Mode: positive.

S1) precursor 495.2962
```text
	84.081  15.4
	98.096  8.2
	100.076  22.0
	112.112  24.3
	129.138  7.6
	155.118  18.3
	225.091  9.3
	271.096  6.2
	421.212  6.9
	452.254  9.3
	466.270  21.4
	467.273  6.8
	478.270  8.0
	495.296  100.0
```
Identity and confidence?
C28H39N4O4+; most likely C28H38N4O4 as [M+H]+. No structure assigned. Likely class: Macrolactams. Retention 2.0 min.
Peaks:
84.081 C5H10N+
98.096 C6H12N+
100.076 C5H10NO+
112.112 C7H14N+
129.138 C7H17N2+
155.118 C8H15N2O+
225.091 C15H13O2+
271.096 C16H15O4+
421.212 C25H29N2O4+ (loss of C3H10N2)
452.254 C26H34N3O4+ (loss of C2H5N)
466.270 C27H36N3O4+ (loss of CH3N)
478.270 C28H36N3O4+ (loss of NH3)
495.296 C28H39N4O4+ precursor
Ranked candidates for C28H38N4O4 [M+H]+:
O=C1CC2NCCCNCCCCN(CCCN1)C(=O)CCc1ccc(O)c(c1)Oc1ccc2cc1 (in silico) 0.18
none of these 0.82

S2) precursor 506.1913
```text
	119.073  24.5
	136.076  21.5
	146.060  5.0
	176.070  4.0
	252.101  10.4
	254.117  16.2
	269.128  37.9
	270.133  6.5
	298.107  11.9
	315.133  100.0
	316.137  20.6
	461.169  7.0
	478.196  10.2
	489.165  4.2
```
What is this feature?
C27H28N3O7+; most likely C27H27N3O7 as [M+H]+. No structure assigned. Likely class: Carboxylic acids and derivatives. Retention 2.0 min.
Peaks:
119.073 C8H9N+•
136.076 C8H10NO+
146.060 C9H8NO+
176.070 C10H10NO2+
252.101 C16H14NO2+
254.117 C16H16NO2+
269.128 C16H17N2O2+
298.107 C17H16NO4+
315.133 C17H19N2O4+
461.169 C26H25N2O6+ (loss of CH3NO)
478.196 C26H28N3O6+ (loss of CO)
489.165 C27H25N2O7+ (loss of NH3)
Ranked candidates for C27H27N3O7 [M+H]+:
NC1Cc2ccc(O)c(c2)Oc2ccc(cc2)CC(C(=O)O)NC(=O)C(Cc2ccc(O)cc2)NC1=O (in silico) 0.14
NC1Cc2ccc(cc2)Oc2cc(ccc2O)CC(C(=O)O)N=C(O)C(Cc2ccc(O)cc2)N=C1O (in silico) 0.03
none of these 0.83

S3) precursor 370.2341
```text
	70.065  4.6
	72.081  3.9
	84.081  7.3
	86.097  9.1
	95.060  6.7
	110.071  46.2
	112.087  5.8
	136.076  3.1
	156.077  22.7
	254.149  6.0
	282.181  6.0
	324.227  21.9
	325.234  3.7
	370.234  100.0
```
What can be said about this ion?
Tentative composition C18H32N3O5+. Retention 2.1 min.
Peaks:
70.065 C4H8N+
72.081 C4H10N+
84.081 C5H10N+
86.097 C5H12N+
95.060 C5H7N2+
110.071 C5H8N3+
112.087 C5H10N3+
136.076 C8H10NO+
156.077 C6H10N3O2+
254.149 C12H20N3O3+
282.181 C14H24N3O3+ (loss of C4H8O2)
324.227 C17H30N3O3+ (loss of CH2O2)
370.234 C18H32N3O5+ precursor

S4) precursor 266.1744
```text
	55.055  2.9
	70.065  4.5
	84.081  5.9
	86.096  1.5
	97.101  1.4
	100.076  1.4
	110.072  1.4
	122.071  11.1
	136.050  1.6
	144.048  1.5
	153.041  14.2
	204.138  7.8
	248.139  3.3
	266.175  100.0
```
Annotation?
Composition C15H24NO3+; not identified further. Retention 2.1 min.
Peaks:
55.055 C4H7+
70.065 C4H8N+
84.081 C5H10N+
86.096 C5H12N+
97.101 C7H13+
100.076 C5H10NO+
153.041 C7H7NO3+•
204.138 C13H18NO+ (loss of C2H6O2)
266.175 C15H24NO3+ precursor

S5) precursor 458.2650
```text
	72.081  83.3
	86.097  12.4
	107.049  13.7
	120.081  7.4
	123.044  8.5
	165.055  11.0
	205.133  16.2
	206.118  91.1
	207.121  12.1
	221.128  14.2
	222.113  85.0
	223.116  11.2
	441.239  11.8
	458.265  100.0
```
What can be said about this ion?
C25H36N3O5+; most likely C25H35N3O5 as [M+H]+. No structure assigned. Likely class: Phenols. Retention 2.1 min.
Peaks:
72.081 C4H10N+
86.097 C5H12N+
107.049 C7H7O+
120.081 C8H10N+
123.044 C7H7O2+
165.055 C9H9O3+
205.133 C12H17N2O+
206.118 C12H16NO2+
221.128 C12H17N2O2+
222.113 C12H16NO3+
441.239 C25H33N2O5+ (loss of NH3)
458.265 C25H36N3O5+ precursor
Ranked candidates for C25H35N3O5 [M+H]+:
NCCCCN(CCCNC(=O)CCc1ccc(O)cc1)C(=O)CCc1ccc(O)c(O)c1 (in silico) 0.10
NCCCCN(CCCNC(=O)CCc1ccc(O)c(O)c1)C(=O)CCc1ccc(O)cc1 (in silico) 0.06
none of these 0.84

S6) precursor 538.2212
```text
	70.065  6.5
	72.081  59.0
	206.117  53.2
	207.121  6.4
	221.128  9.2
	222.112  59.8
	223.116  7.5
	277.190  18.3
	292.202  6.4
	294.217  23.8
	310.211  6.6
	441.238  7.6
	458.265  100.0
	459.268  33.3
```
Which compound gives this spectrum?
C25H36N3O8S+; most likely C25H35N3O8S as [M+H]+. No structure assigned. Retention 2.1 min.
Peaks:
70.065 C4H8N+
72.081 C4H10N+
206.117 C12H16NO2+
221.128 C12H17N2O2+
222.112 C12H16NO3+
277.190 C16H25N2O2+
292.202 C16H26N3O2+
294.217 C16H28N3O2+
310.211 C16H28N3O3+
441.238 C25H33N2O5+ (loss of H3NO3S)
458.265 C25H36N3O5+ (loss of SO3)

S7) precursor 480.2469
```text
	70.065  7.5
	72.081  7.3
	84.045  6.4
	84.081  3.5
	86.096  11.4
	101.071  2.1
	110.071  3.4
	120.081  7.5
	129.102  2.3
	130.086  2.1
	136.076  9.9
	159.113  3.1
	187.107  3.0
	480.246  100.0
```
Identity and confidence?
C25H35N3NaO5+; most likely C25H35N3O5 as [M+Na]+. No structure assigned. Likely class: Phenols. This ion alone may not settle the call. Retention 2.1 min.
Peaks:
70.065 C4H8N+
72.081 C4H10N+
84.045 C4H6NO+
84.081 C5H10N+
86.096 C5H12N+
101.071 C4H9N2O+
110.071 C5H8N3+
120.081 C8H10N+
129.102 C6H13N2O+
130.086 C6H12NO2+
136.076 C8H10NO+
159.113 C7H15N2O2+
187.107 C8H15N2O3+
480.246 C25H35N3NaO5+ precursor

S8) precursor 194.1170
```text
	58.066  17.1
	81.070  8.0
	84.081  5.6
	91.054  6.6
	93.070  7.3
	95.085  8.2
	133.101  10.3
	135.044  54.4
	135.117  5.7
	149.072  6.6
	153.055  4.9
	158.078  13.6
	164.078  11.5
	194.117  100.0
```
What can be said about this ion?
C11H16NO2+; most likely C11H15NO2 as [M+H]+. No structure assigned. Retention 2.1 min.
Peaks:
58.066 C3H8N+
81.070 C6H9+
84.081 C5H10N+
91.054 C7H7+
93.070 C7H9+
95.085 C7H11+ (loss of C4H5NO2)
133.101 C10H13+ (loss of CH3NO2)
135.044 C8H7O2+ (loss of C3H9N)
135.117 C10H15+ (loss of CHNO2)
194.117 C11H16NO2+ precursor
Ranked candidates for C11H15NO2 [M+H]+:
3,4-Methylenedioxy-N-methylamphetamine (MDMA), CNC(C)Cc1ccc2c(c1)OCO2 0.20
1,3-Benzodioxolylbutanamine, CCC(N)Cc1ccc2c(c1)OCO2 0.04
none of these 0.76

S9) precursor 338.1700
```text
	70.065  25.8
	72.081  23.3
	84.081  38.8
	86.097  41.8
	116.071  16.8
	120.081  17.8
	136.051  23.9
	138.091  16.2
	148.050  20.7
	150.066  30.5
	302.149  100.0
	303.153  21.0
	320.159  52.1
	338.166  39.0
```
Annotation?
Composition C16H24N3O5+; not identified further. Retention 2.1 min.
Peaks:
70.065 C4H8N+
72.081 C4H10N+
84.081 C5H10N+
86.097 C5H12N+
116.071 C5H10NO2+
120.081 C8H10N+
136.051 C6H6N3O+
138.091 C8H12NO+
148.050 C7H6N3O+
150.066 C7H8N3O+
302.149 C16H20N3O3+ (loss of 2 H2O)
320.159 C16H22N3O4+ (loss of H2O)

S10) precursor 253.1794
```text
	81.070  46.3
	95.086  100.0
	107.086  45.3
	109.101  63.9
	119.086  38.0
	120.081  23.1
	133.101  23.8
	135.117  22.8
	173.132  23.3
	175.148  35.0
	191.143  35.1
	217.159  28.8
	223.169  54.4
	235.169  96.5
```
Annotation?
The ion is best explained as C15H25O3+. Retention 2.1 min.
Peaks:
81.070 C6H9+
95.086 C7H11+
107.086 C8H11+
109.101 C8H13+
119.086 C9H11+
133.101 C10H13+
135.117 C10H15+
173.132 C13H17+ (loss of C2H8O3)
175.148 C13H19+ (loss of C2H6O3)
191.143 C13H19O+ (loss of C2H6O2)
217.159 C15H21O+ (loss of 2 H2O)
223.169 C14H23O2+ (loss of CH2O)
235.169 C15H23O2+ (loss of H2O)

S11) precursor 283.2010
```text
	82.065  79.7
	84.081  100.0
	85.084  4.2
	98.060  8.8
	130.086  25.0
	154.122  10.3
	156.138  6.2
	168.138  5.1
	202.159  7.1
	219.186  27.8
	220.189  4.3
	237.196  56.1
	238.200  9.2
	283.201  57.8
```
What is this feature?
Composition C15H27N2O3+; not identified further. Likely class: Carboxylic acids and derivatives. Retention 2.1 min.
Peaks:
82.065 C5H8N+
84.081 C5H10N+
98.060 C5H8NO+
130.086 C6H12NO2+
154.122 C9H16NO+
156.138 C9H18NO+
168.138 C10H18NO+
202.159 C14H20N+ (loss of CH7NO3)
219.186 C14H23N2+ (loss of CH2O2 + H2O)
237.196 C14H25N2O+ (loss of CH2O2)
283.201 C15H27N2O3+ precursor

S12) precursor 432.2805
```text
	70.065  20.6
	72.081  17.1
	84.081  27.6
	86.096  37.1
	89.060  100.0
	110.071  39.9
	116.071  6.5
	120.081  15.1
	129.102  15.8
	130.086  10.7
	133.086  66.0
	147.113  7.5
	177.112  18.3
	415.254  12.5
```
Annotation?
Composition C18H42NO10+; not identified further. Likely class: Organooxygen compounds. Retention 2.2 min.
Peaks:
89.060 C4H9O2+
133.086 C6H13O3+
177.112 C8H17O4+
415.254 C18H39O10+ (loss of NH3)

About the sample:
Source: Mus musculus
Acquired on: Q Exactive
Preparation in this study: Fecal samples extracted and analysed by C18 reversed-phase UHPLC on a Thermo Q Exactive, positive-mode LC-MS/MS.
Medium: regular chow diet
Treatment: control (no sleep disruption)
Time: before sleep disruption
Method: C18 RP UHPLC, Q Exactive, positive mode
Material: feces
Latitude and longitude as deposited: 42.06 N, 87.67 W
Strain: C57BL/6N
Dataset: ONR MouseStudy
Tags: Sleep Disruption
Repository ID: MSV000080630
